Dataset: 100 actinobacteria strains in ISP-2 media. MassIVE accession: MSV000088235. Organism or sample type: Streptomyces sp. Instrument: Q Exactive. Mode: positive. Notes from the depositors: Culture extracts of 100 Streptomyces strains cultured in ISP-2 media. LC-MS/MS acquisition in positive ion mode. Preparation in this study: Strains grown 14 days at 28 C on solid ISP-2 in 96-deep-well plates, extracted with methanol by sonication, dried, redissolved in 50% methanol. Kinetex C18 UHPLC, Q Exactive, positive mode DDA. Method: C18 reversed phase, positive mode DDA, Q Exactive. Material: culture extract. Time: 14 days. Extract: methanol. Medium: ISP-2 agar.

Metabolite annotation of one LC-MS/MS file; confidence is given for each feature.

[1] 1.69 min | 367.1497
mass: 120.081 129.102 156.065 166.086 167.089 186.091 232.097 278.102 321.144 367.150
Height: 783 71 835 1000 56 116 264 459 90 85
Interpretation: Ion C17H23N2O7+, likely [M+H]+ of C17H22N2O7; structure open. Estimated probability 0.93.
Structure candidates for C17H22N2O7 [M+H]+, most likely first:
  CC(NC(CCC(=O)NC(Cc1ccccc1)C(=O)O)C(=O)O)C(=O)O (in silico): 0.17
  other: 0.83
Fragment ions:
  m/z 367.150 precursor
  m/z 321.144 C16H21N2O5+ loss of CH2O2
  m/z 278.102 C14H16NO5+ loss of C3H7NO2
  m/z 232.097 C13H14NO3+
  m/z 186.091 C12H12NO+
  m/z 166.086 C9H12NO2+
  m/z 156.065 C7H10NO3+
  m/z 129.102 C6H13N2O+
  m/z 120.081 C8H10N+

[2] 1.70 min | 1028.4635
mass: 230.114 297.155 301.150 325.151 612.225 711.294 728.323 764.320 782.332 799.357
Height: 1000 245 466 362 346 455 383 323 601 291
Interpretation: Unknown.

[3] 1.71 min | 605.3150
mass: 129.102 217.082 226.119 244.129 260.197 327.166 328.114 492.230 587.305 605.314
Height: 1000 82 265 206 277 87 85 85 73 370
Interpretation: Ion C25H45N6O11+, likely [M+H]+ of C25H44N6O11; structure open. Estimated probability 0.93.
Fragment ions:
  m/z 605.314 precursor
  m/z 587.305 C25H43N6O10+ loss of H2O
  m/z 492.230 C19H34N5O10+
  m/z 260.197 C12H26N3O3+
  m/z 244.129 C10H18N3O4+
  m/z 226.119 C10H16N3O3+
  m/z 217.082 C8H13N2O5+
  m/z 129.102 C6H13N2O+

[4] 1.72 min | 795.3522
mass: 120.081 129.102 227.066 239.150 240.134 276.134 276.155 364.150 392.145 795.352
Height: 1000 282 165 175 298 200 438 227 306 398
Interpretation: Ion C34H51N8O14+, likely [M+H]+ of C34H50N8O14; structure open. Estimated probability 0.99.
Fragment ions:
  m/z 795.352 precursor
  m/z 276.155 C11H22N3O5+
  m/z 276.134 C14H18N3O3+
  m/z 240.134 C11H18N3O3+
  m/z 227.066 C9H11N2O5+
  m/z 129.102 C6H13N2O+
  m/z 120.081 C8H10N+

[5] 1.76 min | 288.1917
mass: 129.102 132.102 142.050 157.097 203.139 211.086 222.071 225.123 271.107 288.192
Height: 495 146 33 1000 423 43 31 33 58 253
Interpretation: Ion C13H26N3O4+, likely [M+H]+ of C13H25N3O4; structure open. Estimated probability 0.98.
Fragment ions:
  m/z 288.192 precursor
  m/z 203.139 C9H19N2O3+ loss of C4H7NO
  m/z 157.097 C7H13N2O2+
  m/z 132.102 C6H14NO2+
  m/z 129.102 C6H13N2O+

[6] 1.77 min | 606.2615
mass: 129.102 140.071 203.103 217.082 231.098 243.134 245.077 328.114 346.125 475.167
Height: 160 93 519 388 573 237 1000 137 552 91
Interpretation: Ion C24H40N5O13+, likely [M+H]+ of C24H39N5O13; structure open. Estimated probability 0.93.
Fragment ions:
  m/z 475.167 C18H27N4O11+
  m/z 346.125 C13H20N3O8+
  m/z 328.114 C13H18N3O7+
  m/z 245.077 C9H13N2O6+
  m/z 243.134 C11H19N2O4+
  m/z 231.098 C9H15N2O5+
  m/z 217.082 C8H13N2O5+
  m/z 203.103 C8H15N2O4+
  m/z 140.071 C7H10NO2+
  m/z 129.102 C6H13N2O+

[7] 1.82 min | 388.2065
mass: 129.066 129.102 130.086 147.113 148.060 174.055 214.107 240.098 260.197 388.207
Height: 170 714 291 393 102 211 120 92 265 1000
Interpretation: Ion C17H30N3O7+, likely [M+H]+ of C17H29N3O7; structure open. Estimated probability 0.91.
Fragment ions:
  m/z 388.207 precursor
  m/z 260.197 C12H26N3O3+
  m/z 240.098 C10H14N3O4+
  m/z 214.107 C10H16NO4+
  m/z 174.055 C10H8NO2+
  m/z 148.060 C5H10NO4+
  m/z 147.113 C6H15N2O2+
  m/z 130.086 C6H12NO2+
  m/z 129.102 C6H13N2O+
  m/z 129.066 C5H9N2O2+

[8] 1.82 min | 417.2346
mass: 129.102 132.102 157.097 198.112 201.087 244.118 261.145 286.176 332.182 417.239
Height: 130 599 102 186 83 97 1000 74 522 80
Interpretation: Ion C18H33N4O7+, likely [M+H]+ of C18H32N4O7; structure open. Likely class: Carboxylic acids and derivatives. Estimated probability 0.99.
Fragment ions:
  m/z 417.239 precursor
  m/z 332.182 C14H26N3O6+ loss of C4H7NO
  m/z 286.176 C13H24N3O4+
  m/z 261.145 C11H21N2O5+
  m/z 244.118 C11H18NO5+
  m/z 201.087 C8H13N2O4+
  m/z 198.112 C10H16NO3+
  m/z 157.097 C7H13N2O2+
  m/z 132.102 C6H14NO2+
  m/z 129.102 C6H13N2O+

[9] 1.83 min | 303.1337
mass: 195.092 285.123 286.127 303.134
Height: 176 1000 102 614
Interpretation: Composition C16H19N2O4+; not identified further. Estimated probability 0.99.
Structure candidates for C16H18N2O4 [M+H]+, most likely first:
  Aspergillspin B, OCC(O)C(O)CC(O)c1nccc2c1[nH]c1ccccc12: 0.39
  other: 0.61
Fragment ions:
  m/z 303.134 precursor
  m/z 285.123 C16H17N2O3+ loss of H2O
  m/z 195.092 C13H11N2+

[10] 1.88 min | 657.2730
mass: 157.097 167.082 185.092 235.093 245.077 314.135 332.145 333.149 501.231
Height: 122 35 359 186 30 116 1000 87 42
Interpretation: Ion C27H41N6O13+, likely [M+H]+ of C27H40N6O13; structure open. Estimated probability 0.95.
Structure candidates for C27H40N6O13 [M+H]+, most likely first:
  CC(C)C(NC(=O)C(CC(=O)O)NC(=O)C1CCC(=O)N1)C(=O)N1CCCC1C(=O)NC(CO)C(=O)NC(CCC(=O)O)C(=O)O (in silico): 0.22
  other: 0.78
Fragment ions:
  m/z 314.135 C13H20N3O6+
  m/z 185.092 C8H13N2O3+
  m/z 157.097 C7H13N2O2+

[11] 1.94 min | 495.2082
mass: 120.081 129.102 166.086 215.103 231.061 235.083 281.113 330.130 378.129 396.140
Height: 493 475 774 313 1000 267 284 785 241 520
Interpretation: Ion C22H31N4O9+, likely [M+H]+ of C22H30N4O9; structure open. Estimated probability 0.99.
Structure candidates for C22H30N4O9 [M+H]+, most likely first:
  CC(C)C(N)C(=O)NC(CC(=O)O)C(=O)NC(CC(=O)O)C(=O)NC(Cc1ccccc1)C(=O)O (in silico): 0.16
  other: 0.84
Fragment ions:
  m/z 396.140 C17H22N3O8+ loss of C5H9NO
  m/z 378.129 C17H20N3O7+
  m/z 330.130 C13H20N3O7+
  m/z 281.113 C13H17N2O5+
  m/z 235.083 C10H11N4O3+
  m/z 231.061 C8H11N2O6+
  m/z 215.103 C9H15N2O4+
  m/z 166.086 C9H12NO2+
  m/z 129.102 C6H13N2O+
  m/z 120.081 C8H10N+

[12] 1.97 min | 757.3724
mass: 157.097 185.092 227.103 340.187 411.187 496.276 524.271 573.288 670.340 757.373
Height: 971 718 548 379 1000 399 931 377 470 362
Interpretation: Ion C32H53N8O13+, likely [M+H]+ of C32H52N8O13; structure open. Likely class: Polypeptides. Estimated probability 0.97.
Fragment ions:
  m/z 757.373 precursor
  m/z 670.340 C29H48N7O11+ loss of C3H5NO2
  m/z 227.103 C10H15N2O4+
  m/z 185.092 C8H13N2O3+
  m/z 157.097 C7H13N2O2+

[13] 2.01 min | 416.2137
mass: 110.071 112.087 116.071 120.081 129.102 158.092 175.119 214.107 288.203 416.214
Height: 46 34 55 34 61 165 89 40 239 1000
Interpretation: Ion C17H30N5O7+, likely [M+H]+ of C17H29N5O7; structure open. Estimated probability 0.93.
Fragment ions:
  m/z 416.214 precursor
  m/z 288.203 C12H26N5O3+
  m/z 214.107 C10H16NO4+
  m/z 175.119 C6H15N4O2+
  m/z 158.092 C6H12N3O2+
  m/z 129.102 C6H13N2O+
  m/z 120.081 C8H10N+
  m/z 116.071 C5H10NO2+
  m/z 112.087 C5H10N3+
  m/z 110.071 C5H8N3+

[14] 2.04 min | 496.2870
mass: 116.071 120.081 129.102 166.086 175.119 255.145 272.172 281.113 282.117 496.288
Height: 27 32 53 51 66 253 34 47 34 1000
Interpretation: Ion C22H38N7O6+, likely [M+H]+ of C22H37N7O6; structure open. Likely class: Polypeptides. Estimated probability 0.97.
Fragment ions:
  m/z 496.288 precursor
  m/z 281.113 C13H17N2O5+
  m/z 272.172 C11H22N5O3+
  m/z 255.145 C11H19N4O3+
  m/z 175.119 C6H15N4O2+
  m/z 166.086 C9H12NO2+
  m/z 129.102 C6H13N2O+
  m/z 120.081 C8H10N+
  m/z 116.071 C5H10NO2+

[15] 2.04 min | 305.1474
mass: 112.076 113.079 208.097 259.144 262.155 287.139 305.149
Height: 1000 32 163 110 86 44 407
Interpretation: Ion C16H21N2O4+, likely [M+H]+ of C16H20N2O4; structure open. Likely class: Carboxylic acids and derivatives. Estimated probability 0.97.
Structure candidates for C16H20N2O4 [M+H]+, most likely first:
  CC(=O)N1CCCC1C(=O)NC(Cc1ccccc1)C(=O)O: 0.23
  CC(=O)NC(Cc1ccccc1)C(=O)N1CCCC1C(=O)O: 0.04
  other: 0.73
Fragment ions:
  m/z 305.149 precursor
  m/z 287.139 C16H19N2O3+ loss of H2O
  m/z 259.144 C15H19N2O2+ loss of CH2O2
  m/z 208.097 C11H14NO3+ loss of C5H7NO
  m/z 112.076 C6H10NO+

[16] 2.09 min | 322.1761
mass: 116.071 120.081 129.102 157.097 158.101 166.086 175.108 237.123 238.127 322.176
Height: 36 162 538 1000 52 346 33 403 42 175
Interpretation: Ion C16H24N3O4+, likely [M+H]+ of C16H23N3O4; structure open. Estimated probability 0.94.
Fragment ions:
  m/z 322.176 precursor
  m/z 237.123 C12H17N2O3+ loss of C4H7NO
  m/z 166.086 C9H12NO2+
  m/z 157.097 C7H13N2O2+
  m/z 129.102 C6H13N2O+
  m/z 120.081 C8H10N+

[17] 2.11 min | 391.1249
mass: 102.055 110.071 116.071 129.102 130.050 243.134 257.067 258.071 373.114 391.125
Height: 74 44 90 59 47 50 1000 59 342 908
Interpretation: Ion C17H19N4O7+, likely [M+H]+ of C17H18N4O7; structure open. Likely class: Pteridines and derivatives. Estimated probability 0.99.
Fragment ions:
  m/z 391.125 precursor
  m/z 373.114 C17H17N4O6+ loss of H2O
  m/z 130.050 C5H8NO3+
  m/z 129.102 C6H13N2O+
  m/z 116.071 C5H10NO2+
  m/z 110.071 C5H8N3+
  m/z 102.055 C4H8NO2+

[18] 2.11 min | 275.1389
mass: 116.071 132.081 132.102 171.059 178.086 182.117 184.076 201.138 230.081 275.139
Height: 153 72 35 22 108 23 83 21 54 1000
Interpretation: C15H19N2O3+ fits the precursor and fragments; [M+H]+ of C15H18N2O3. Structure not assigned.
Fragment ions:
  m/z 275.139 precursor
  m/z 230.081 C13H12NO3+ loss of C2H7N
  m/z 201.138 C13H17N2+ loss of C2H2O3
  m/z 184.076 C12H10NO+ loss of C3H9NO2
  m/z 182.117 C10H16NO2+ loss of C5H3NO
  m/z 178.086 C10H12NO2+ loss of C5H7NO
  m/z 132.102 C6H14NO2+
  m/z 132.081 C9H10N+
  m/z 116.071 C5H10NO2+

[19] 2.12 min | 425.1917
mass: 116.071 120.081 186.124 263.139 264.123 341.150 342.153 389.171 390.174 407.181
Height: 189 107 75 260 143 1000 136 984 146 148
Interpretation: Ion C20H29N2O8+, likely [M+H]+ of C20H28N2O8; structure open. Estimated probability 0.98.
Structure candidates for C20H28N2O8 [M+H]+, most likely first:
  O=C(CNC(Cc1ccccc1)C(=O)N1CCCC1C(=O)O)C(O)C(O)C(O)CO (in silico): 0.16
  O=C(O)C1CCCN1C(=O)C(Cc1ccccc1)NCC1(O)OC(CO)C(O)C1O (in silico): 0.03
  other: 0.81
Fragment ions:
  m/z 407.181 C20H27N2O7+ loss of H2O
  m/z 389.171 C20H25N2O6+ loss of 2 H2O
  m/z 341.150 C19H21N2O4+ loss of CH8O4
  m/z 264.123 C14H18NO4+
  m/z 263.139 C14H19N2O3+
  m/z 120.081 C8H10N+
  m/z 116.071 C5H10NO2+

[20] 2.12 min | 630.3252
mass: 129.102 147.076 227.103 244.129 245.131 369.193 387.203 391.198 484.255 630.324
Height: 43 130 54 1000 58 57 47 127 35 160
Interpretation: Ion C30H44N7O8+, likely [M+H]+ of C30H43N7O8; structure open. Likely class: Polypeptides. Estimated probability 0.94.
Structure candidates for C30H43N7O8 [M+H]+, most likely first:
  NCCCCC(NC(=O)C1CCC(=O)N1)C(=O)NC(Cc1ccccc1)C(=O)N1CCCC1C(=O)NC(CCC(N)=O)C(=O)O (in silico): 0.23
  other: 0.77
Fragment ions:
  m/z 630.324 precursor
  m/z 391.198 C19H27N4O5+
  m/z 227.103 C10H15N2O4+
  m/z 147.076 C5H11N2O3+
  m/z 129.102 C6H13N2O+
